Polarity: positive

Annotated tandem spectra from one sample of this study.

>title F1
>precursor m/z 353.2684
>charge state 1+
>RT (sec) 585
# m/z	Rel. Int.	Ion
85.1011	999	C6H13+
95.0853	138	C7H11+
119.0852	130	C9H11+
161.1321	169	C12H17+
173.1321	166	C13H17+
185.1321	132	C14H17+
287.2357	199	C20H31O+
299.2352	212
317.2459	314	C21H33O2+
318.2134	235
Interpretation: Likely formula C21H36O4 ([M+H]+, ion C21H37O4+). Confidence 0.87.

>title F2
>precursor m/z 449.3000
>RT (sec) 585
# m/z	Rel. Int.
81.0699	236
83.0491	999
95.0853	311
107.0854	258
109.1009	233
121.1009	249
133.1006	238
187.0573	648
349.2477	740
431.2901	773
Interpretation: Unknown.

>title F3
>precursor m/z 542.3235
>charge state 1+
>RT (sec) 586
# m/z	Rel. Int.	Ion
86.0963	177	C5H12N+
93.0695	21
95.0852	22
104.1068	660	C5H14NO+
109.1006	20
124.9996	77	C2H6O4P+
184.0730	999	C5H15NO4P+
524.3126	72	C28H47NO6P+
542.3244	208	C28H49NO7P+ precursor
Interpretation: Level 3: LPC 20:5 | C28H48NO7P | [M+H]+.

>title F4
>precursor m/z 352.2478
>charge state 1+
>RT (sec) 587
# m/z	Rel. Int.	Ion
171.1377	107	C10H19O2+
215.1426	123
271.2044	121	C19H27O+
275.1992	110	C18H27O2+
285.1839	180	C19H25O2+
299.1991	220	C20H27O2+
303.1934	119
317.2101	999	C20H29O3+
335.2206	473	C20H31O4+
352.2506	103	C20H34NO4+ precursor
Interpretation: Likely formula C20H30O4 ([M+NH4]+, ion C20H34NO4+). Confidence 0.97.

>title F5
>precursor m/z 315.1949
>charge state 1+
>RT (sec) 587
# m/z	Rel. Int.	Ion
95.0853	233	C7H11+
107.0852	161	C8H11+
109.1010	159	C8H13+
119.0854	165	C9H11+
133.1009	151
250.2240	296
269.1893	255	C19H25O+
280.2343	344
297.1841	475	C20H25O2+
315.1940	999	C20H27O3+ precursor
Interpretation: Ion formula C20H27O3+; adduct and structure open. Confidence 1.00.

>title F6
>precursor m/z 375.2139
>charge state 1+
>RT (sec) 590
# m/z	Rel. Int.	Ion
273.1817	53	C16H26NaO2+
313.2127	287	C19H30NaO2+
331.2235	270	C19H32NaO3+
357.2034	25	C20H30NaO4+
375.2134	999	C20H32NaO5+ precursor
Interpretation: Likely formula C20H32O5 ([M+Na]+, ion C20H32NaO5+). Confidence 0.96.
Candidates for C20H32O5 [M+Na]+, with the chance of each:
- Neorustmicin D, CCC1OC(=O)C(C)C(O)C(=O)CC(C)=CC(C)C(O)C(C)=CC1C (16%)
- Narbonolide, CCC1OC(=O)C(C)C(=O)C(C)C(O)C(C)CC(C)C(=O)C=CC1C (8%)
- Neorustmicin C, CCC1OC(=O)C(C)C(O)C(C)=CC(=O)CC(C)C(O)C(C)=CC1C (7%)
- none of these (69%)

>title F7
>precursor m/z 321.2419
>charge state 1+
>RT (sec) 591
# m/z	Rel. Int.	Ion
81.0699	494	C6H9+
95.0853	643	C7H11+
97.0646	720	C6H9O+
107.0853	537	C8H11+
109.1010	524	C8H13+
119.0853	557	C9H11+
133.1008	481
147.1165	430	C11H15+
303.2310	999	C20H31O2+
321.2411	887	C20H33O3+ precursor
Interpretation: Ion formula C20H33O3+; adduct and structure open. Confidence 1.00.

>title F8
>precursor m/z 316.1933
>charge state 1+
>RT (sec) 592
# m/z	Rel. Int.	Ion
102.0911	52	C5H12NO+
127.0573	83	C7H11S+
135.1166	99	C10H15+
157.1043	69	C9H17S+
169.1043	988	C10H17S+
186.1308	262	C10H20NS+
215.1098	999	C11H19O2S+
232.1362	544	C11H22NO2S+
270.1881	124	C15H28NOS+
316.1948	52	C16H30NO3S+ precursor
Interpretation: Likely formula C16H29NO3S ([M+H]+, ion C16H30NO3S+). Confidence 0.94.
